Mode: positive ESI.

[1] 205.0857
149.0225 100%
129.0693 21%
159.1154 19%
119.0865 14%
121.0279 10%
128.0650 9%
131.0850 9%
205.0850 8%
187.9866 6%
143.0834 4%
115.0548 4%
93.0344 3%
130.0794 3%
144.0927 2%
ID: The ion is C12H13O3+. Likely class: Benzene and substituted derivatives. (p = 0.99). It comes off at 1.5 min.
Assigned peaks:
205.0850 C12H13O3+ precursor
149.0225 C8H5O3+ (loss of C4H8)
131.0850 C10H11+ (loss of C2H2O3)
129.0693 C10H9+ (loss of C2H4O3)
121.0279 C7H5O2+ (loss of C5H8O)
119.0865 C9H11+ (loss of C3H2O3)

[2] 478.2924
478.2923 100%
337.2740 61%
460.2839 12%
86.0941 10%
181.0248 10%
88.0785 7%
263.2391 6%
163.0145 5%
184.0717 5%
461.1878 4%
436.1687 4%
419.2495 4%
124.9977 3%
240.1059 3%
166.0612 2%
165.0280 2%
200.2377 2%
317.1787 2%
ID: The ion is C23H45NO7P+. Likely class: Glycerophospholipids. (p = 0.99). It comes off at 1.5 min.
Assigned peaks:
478.2923 C23H45NO7P+ precursor
460.2839 C23H43NO6P+ (loss of H2O)
337.2740 C21H37O3+
181.0248 C5H10O5P+
163.0145 C5H8O4P+

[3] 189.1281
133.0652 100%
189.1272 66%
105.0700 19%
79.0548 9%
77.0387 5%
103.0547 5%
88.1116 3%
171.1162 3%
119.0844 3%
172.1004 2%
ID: The ion is C13H17O+. (p = 0.99). It comes off at 1.6 min.
Assigned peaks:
189.1272 C13H17O+ precursor
133.0652 C9H9O+ (loss of C4H8)
105.0700 C8H9+ (loss of C5H8O)
103.0547 C8H7+ (loss of C5H10O)
79.0548 C6H7+
77.0387 C6H5+

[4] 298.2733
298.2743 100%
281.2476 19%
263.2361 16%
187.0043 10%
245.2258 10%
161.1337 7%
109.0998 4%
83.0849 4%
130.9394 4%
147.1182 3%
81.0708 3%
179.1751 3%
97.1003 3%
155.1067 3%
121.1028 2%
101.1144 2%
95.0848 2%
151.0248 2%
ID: The ion is C18H36NO2+. (p = 0.99). It comes off at 1.9 min.
Assigned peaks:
298.2743 C18H36NO2+ precursor
281.2476 C18H33O2+ (loss of NH3)
263.2361 C18H31O+ (loss of H2O + NH3)
245.2258 C18H29+ (loss of 2 H2O + NH3)
161.1337 C12H17+
155.1067 C9H15O2+
97.1003 C7H13+
95.0848 C7H11+
83.0849 C6H11+
81.0708 C6H9+

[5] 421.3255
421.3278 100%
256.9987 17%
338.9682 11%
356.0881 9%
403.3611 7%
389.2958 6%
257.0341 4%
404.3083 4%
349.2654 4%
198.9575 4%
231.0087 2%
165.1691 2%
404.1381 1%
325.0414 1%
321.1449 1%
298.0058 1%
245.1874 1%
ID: Not annotated. It comes off at 3.1 min.

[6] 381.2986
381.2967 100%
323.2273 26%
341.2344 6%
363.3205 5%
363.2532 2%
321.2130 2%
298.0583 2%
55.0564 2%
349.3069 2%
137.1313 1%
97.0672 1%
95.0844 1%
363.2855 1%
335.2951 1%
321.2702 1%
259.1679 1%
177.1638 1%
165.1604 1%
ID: Unknown. It comes off at 3.2 min.

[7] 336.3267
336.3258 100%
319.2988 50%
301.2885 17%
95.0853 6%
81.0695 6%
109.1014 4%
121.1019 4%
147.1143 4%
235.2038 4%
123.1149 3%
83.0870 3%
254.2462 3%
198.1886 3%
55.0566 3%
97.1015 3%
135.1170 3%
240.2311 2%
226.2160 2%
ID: The ion is C22H42NO+. (p = 0.99). It comes off at 3.9 min.
Assigned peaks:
336.3258 C22H42NO+ precursor
319.2988 C22H39O+ (loss of NH3)
301.2885 C22H37+ (loss of H2O + NH3)
254.2462 C16H32NO+ (loss of C6H10)
240.2311 C15H30NO+ (loss of C7H12)
226.2160 C14H28NO+
135.1170 C10H15+
121.1019 C9H13+
109.1014 C8H13+
97.1015 C7H13+
95.0853 C7H11+
81.0695 C6H9+

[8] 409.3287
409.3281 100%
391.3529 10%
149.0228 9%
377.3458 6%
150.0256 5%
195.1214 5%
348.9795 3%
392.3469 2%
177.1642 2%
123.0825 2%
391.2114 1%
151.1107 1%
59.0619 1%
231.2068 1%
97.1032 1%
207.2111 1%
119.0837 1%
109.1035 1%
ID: No confident match or formula. It comes off at 4.3 min.

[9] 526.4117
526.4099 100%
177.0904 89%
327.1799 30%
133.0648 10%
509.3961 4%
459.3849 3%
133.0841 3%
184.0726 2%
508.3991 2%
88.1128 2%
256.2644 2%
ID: Level 4: C30H55NO6 | [M+H]+. It comes off at 4.3 min.
Assigned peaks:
526.4099 C30H56NO6+ precursor
327.1799 C17H27O6+
177.0904 C11H13O2+
133.0648 C9H9O+

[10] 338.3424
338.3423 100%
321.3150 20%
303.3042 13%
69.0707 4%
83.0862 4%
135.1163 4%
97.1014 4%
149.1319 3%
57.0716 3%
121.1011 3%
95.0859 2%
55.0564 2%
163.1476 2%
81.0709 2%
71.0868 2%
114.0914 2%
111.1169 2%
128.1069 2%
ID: FA 22:1 amide, C22H43NO, [M+H]+ (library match). Class: fatty acid amide. It comes off at 4.5 min.
Assigned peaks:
338.3423 C22H44NO+ precursor
321.3150 C22H41O+ (loss of NH3)
303.3042 C22H39+ (loss of H2O + NH3)
163.1476 C12H19+
149.1319 C11H17+
135.1163 C10H15+
128.1069 C7H14NO+
121.1011 C9H13+
114.0914 C6H12NO+
111.1169 C8H15+
97.1014 C7H13+
95.0859 C7H11+
83.0862 C6H11+
81.0709 C6H9+
71.0868 C5H11+
69.0707 C5H9+

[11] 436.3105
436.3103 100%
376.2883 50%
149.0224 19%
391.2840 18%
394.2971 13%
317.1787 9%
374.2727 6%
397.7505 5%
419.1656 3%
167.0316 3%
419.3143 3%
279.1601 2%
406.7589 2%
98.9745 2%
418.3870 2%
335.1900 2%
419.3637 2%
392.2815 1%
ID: Not annotated. It comes off at 4.6 min.

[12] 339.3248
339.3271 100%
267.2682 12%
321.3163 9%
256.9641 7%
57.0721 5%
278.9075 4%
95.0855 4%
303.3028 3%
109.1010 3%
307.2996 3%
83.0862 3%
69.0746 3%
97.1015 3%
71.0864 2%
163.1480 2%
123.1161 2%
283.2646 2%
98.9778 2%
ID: The ion is C22H43O2+. (p = 0.99). It comes off at 5.0 min.
Assigned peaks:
339.3271 C22H43O2+ precursor
321.3163 C22H41O+ (loss of H2O)
307.2996 C21H39O+ (loss of CH4O)
303.3028 C22H39+ (loss of 2 H2O)
283.2646 C18H35O2+ (loss of C4H8)
267.2682 C18H35O+ (loss of C4H8O)
163.1480 C12H19+
123.1161 C9H15+
109.1010 C8H13+
97.1015 C7H13+
95.0855 C7H11+
83.0862 C6H11+
71.0864 C5H11+

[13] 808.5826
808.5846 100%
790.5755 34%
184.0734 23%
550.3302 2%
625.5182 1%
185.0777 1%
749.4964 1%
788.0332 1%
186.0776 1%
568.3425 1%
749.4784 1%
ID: [M+H]+ of PC 38:5, C46H82NO8P (rule-based lipid annotation). It comes off at 5.0 min.
Assigned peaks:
808.5846 C46H83NO8P+ precursor
790.5755 C46H81NO7P+ (loss of H2O)
550.3302 C30H49NO6P+
184.0734 C5H15NO4P+

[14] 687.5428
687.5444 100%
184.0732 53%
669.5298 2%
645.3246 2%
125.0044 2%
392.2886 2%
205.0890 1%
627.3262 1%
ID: Level 3: SM 33:2;O2 | C38H75N2O6P | [M+H]+. Sum composition; the individual chains are not resolved. It comes off at 5.2 min.
Assigned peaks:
687.5444 C38H76N2O6P+ precursor
669.5298 C38H74N2O5P+ (loss of H2O)
184.0732 C5H15NO4P+

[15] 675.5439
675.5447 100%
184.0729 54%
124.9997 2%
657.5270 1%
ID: Ion C37H76N2O6P+, likely [M+H]+ of C37H75N2O6P; structure open. Likely class: Sphingolipids. (p = 0.98). It comes off at 5.3 min.
Assigned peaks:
675.5447 C37H76N2O6P+ precursor
184.0729 C5H15NO4P+

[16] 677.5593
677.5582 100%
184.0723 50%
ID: [M+H]+ of SM 32:0;O2, C37H77N2O6P (rule-based lipid annotation). It comes off at 5.5 min.
Assigned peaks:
677.5582 C37H78N2O6P+ precursor
184.0723 C5H15NO4P+

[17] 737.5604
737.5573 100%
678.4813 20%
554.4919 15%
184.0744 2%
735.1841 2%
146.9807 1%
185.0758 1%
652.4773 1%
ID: Ion C40H79N2NaO6P+, likely [M+Na]+ of C40H79N2O6P; structure open. (p = 0.99). It comes off at 5.7 min.
Assigned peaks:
737.5573 C40H79N2NaO6P+ precursor
678.4813 C37H70NNaO6P+ (loss of C3H9N)

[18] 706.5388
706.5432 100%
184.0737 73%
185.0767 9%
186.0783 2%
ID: Ion C38H77NO8P+, likely [M+H]+ of C38H76NO8P; structure open. (p = 0.97). It comes off at 6.1 min.
Assigned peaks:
706.5432 C38H77NO8P+ precursor
184.0737 C5H15NO4P+

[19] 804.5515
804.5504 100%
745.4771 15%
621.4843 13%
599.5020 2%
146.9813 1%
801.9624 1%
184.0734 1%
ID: Ion C44H80NNaO8P+, likely [M+Na]+ of C44H80NO8P; structure open. Likely class: Glycerophospholipids. (p = 0.92). It comes off at 6.2 min.
Assigned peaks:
804.5504 C44H80NNaO8P+ precursor
745.4771 C41H71NaO8P+ (loss of C3H9N)
146.9813 C2H5NaO4P+

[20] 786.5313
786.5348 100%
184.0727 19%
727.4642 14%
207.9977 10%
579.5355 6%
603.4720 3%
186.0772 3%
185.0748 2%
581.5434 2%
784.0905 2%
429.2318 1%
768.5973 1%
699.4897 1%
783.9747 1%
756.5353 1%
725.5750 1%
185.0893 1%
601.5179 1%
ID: Unknown. It comes off at 6.3 min.

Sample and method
Organism: Ovis aries
Sample metadata: material: plasma; treatment: gestational BPA; dose: low
Dataset: Metabolomics Workbench ST000686 - GNPS - Lipodomics and Gestational bisphenol A (BPA) exposure
Repository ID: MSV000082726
